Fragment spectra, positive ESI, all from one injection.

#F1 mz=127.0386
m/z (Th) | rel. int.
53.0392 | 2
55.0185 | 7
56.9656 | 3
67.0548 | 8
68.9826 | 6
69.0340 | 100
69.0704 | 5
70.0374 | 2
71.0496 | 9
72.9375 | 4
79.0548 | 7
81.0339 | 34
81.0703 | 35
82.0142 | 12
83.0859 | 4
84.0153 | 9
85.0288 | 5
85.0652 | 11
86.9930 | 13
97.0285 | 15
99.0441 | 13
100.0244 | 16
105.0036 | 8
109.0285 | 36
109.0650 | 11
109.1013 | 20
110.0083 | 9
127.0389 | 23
The ion is C6H7O3+. Possibly formed in the source. Retention 88 s.
Annotated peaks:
- 55.0185: C3H3O+ (loss of C3H4O2)
- 69.0340: C4H5O+ (loss of C2H2O2)
- 71.0496: C4H7O+ (loss of C2O2)
- 81.0339: C5H5O+ (loss of CH2O2)
- 85.0288: C4H5O2+ (loss of C2H2O)
- 97.0285: C5H5O2+ (loss of CH2O)
- 99.0441: C5H7O2+ (loss of CO)
- 109.0285: C6H5O2+ (loss of H2O)
- 127.0389: precursor

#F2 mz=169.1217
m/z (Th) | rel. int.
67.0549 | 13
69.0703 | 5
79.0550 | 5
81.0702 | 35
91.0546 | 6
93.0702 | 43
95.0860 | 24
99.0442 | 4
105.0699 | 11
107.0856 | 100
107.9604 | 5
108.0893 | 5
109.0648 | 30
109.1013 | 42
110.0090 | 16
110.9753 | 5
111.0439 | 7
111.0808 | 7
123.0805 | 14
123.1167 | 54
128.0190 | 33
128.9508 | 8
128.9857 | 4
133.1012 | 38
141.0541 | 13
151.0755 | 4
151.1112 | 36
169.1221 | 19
Ion C10H17O2+, likely [M+H]+ of C10H16O2; structure open. Retention 92 s.
Annotated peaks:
- 67.0549: C5H7+
- 69.0703: C5H9+
- 79.0550: C6H7+ (loss of C4H10O2)
- 81.0702: C6H9+ (loss of C4H8O2)
- 91.0546: C7H7+ (loss of C3H10O2)
- 93.0702: C7H9+ (loss of C3H8O2)
- 95.0860: C7H11+ (loss of C3H6O2)
- 99.0442: C5H7O2+ (loss of C5H10)
- 105.0699: C8H9+ (loss of C2H8O2)
- 107.0856: C8H11+ (loss of C2H6O2)
- 109.0648: C7H9O+ (loss of C3H8O)
- 109.1013: C8H13+ (loss of C2H4O2)
- 111.0439: C6H7O2+ (loss of C4H10)
- 111.0808: C7H11O+ (loss of C3H6O)
- 123.0805: C8H11O+ (loss of C2H6O)
- 123.1167: C9H15+ (loss of CH2O2)
- 133.1012: C10H13+ (loss of 2 H2O)
- 151.1112: C10H15O+ (loss of H2O)
- 169.1221: precursor

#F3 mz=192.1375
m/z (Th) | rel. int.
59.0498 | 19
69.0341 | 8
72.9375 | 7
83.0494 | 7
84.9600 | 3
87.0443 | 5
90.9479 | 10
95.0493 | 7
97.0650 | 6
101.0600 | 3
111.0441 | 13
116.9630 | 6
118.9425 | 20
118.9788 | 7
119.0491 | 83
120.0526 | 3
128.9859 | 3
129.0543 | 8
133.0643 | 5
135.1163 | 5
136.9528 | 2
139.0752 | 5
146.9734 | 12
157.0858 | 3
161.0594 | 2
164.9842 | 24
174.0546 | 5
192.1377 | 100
The ion is C12H18NO+. Retention 103 s.
Annotated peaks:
- 59.0498: C3H7O+
- 69.0341: C4H5O+
- 83.0494: C5H7O+
- 95.0493: C6H7O+ (loss of C6H11N)
- 97.0650: C6H9O+ (loss of C6H9N)
- 119.0491: C8H7O+ (loss of C4H11N)
- 133.0643: C9H9O+ (loss of C3H9N)
- 135.1163: C10H15+ (loss of C2H3NO)
- 192.1377: precursor

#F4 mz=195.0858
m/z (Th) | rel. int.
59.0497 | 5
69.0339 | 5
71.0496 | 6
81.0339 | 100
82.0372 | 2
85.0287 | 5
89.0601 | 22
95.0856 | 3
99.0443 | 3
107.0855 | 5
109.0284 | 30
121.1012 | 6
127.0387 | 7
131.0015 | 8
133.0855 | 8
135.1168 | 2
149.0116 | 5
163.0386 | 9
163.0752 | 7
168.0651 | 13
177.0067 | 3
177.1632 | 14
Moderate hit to Quebrachitol, COC1C(O)C(O)C(O)C(O)C1O; C7H14O6 as [M+H]+. The formula is firmer than the structure. Retention 89 s.
Annotated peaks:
- 69.0339: C4H5O+
- 71.0496: C4H7O+
- 81.0339: C5H5O+
- 85.0287: C4H5O2+
- 99.0443: C5H7O2+ (loss of C2H8O4)
- 109.0284: C6H5O2+ (loss of CH10O4)
- 127.0387: C6H7O3+ (loss of CH8O3)

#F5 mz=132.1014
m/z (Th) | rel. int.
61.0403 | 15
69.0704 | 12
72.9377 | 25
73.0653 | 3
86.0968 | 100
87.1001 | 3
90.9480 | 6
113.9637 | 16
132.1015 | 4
Ion C6H14NO2+, likely [M+H]+ of C6H13NO2; structure open. Class: Carboxylic acids and derivatives. Retention 93 s.
Annotated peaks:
- 69.0704: C5H9+ (loss of CH5NO2)
- 86.0968: C5H12N+ (loss of CH2O2)
- 132.1015: precursor
Structure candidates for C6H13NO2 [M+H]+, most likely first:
- 0.25 Leucine, CC(C)CC(N)C(=O)O
- 0.11 Isoleucine, CCC(C)C(N)C(=O)O
- 0.03 Norleucine, CCCCC(N)C(=O)O
- 0.61 something else

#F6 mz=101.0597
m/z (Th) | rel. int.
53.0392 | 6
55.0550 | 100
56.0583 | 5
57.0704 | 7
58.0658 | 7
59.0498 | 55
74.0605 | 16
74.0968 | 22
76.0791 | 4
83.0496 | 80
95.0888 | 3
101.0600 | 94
The ion is C5H9O2+. Possibly formed in the source. Retention 56 s.
Annotated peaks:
- 53.0392: C4H5+ (loss of CH4O2)
- 55.0550: C4H7+ (loss of CH2O2)
- 57.0704: C4H9+ (loss of CO2)
- 59.0498: C3H7O+ (loss of C2H2O)
- 83.0496: C5H7O+ (loss of H2O)
- 101.0600: precursor

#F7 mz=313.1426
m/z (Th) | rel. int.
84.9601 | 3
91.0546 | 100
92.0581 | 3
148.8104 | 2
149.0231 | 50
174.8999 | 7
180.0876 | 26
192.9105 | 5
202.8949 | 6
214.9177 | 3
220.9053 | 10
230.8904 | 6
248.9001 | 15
[M+H]+ of C19H20O4: Benzyl butyl phthalate, CCCCOC(=O)c1ccccc1C(=O)OCc1ccccc1, or an isomer much like it. Retention 77 s.
Annotated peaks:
- 91.0546: C7H7+
- 149.0231: C8H5O3+
Structure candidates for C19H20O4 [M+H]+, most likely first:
- 0.46 Benzyl butyl phthalate, CCCCOC(=O)c1ccccc1C(=O)OCc1ccccc1
- 0.54 something else

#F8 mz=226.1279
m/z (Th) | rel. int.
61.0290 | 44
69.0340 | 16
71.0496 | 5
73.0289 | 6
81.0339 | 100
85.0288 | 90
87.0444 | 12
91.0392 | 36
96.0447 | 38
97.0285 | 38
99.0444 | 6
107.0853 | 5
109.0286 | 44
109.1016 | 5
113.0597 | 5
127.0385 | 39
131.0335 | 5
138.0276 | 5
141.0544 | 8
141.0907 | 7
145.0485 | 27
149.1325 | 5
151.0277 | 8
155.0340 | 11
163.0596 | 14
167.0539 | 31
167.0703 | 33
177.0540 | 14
The ion is C8H20NO6+. Retention 95 s.
Annotated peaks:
- 61.0290: C2H5O2+
- 69.0340: C4H5O+
- 71.0496: C4H7O+
- 73.0289: C3H5O2+
- 81.0339: C5H5O+
- 85.0288: C4H5O2+
- 87.0444: C4H7O2+
- 91.0392: C3H7O3+
- 97.0285: C5H5O2+
- 99.0444: C5H7O2+
- 109.0286: C6H5O2+
- 113.0597: C6H9O2+
- 127.0385: C6H7O3+ (loss of C2H13NO3)
- 131.0335: C5H7O4+ (loss of C3H13NO2)
- 141.0544: C7H9O3+ (loss of CH11NO3)
- 145.0485: C6H9O4+ (loss of C2H11NO2)
- 163.0596: C6H11O5+ (loss of C2H9NO)
- 167.0539: C5H11O6+ (loss of C3H9N)

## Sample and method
Organisms in the study include: Bacteria, Fungi
Mass spectrometer: Q Exactive Plus
Preparation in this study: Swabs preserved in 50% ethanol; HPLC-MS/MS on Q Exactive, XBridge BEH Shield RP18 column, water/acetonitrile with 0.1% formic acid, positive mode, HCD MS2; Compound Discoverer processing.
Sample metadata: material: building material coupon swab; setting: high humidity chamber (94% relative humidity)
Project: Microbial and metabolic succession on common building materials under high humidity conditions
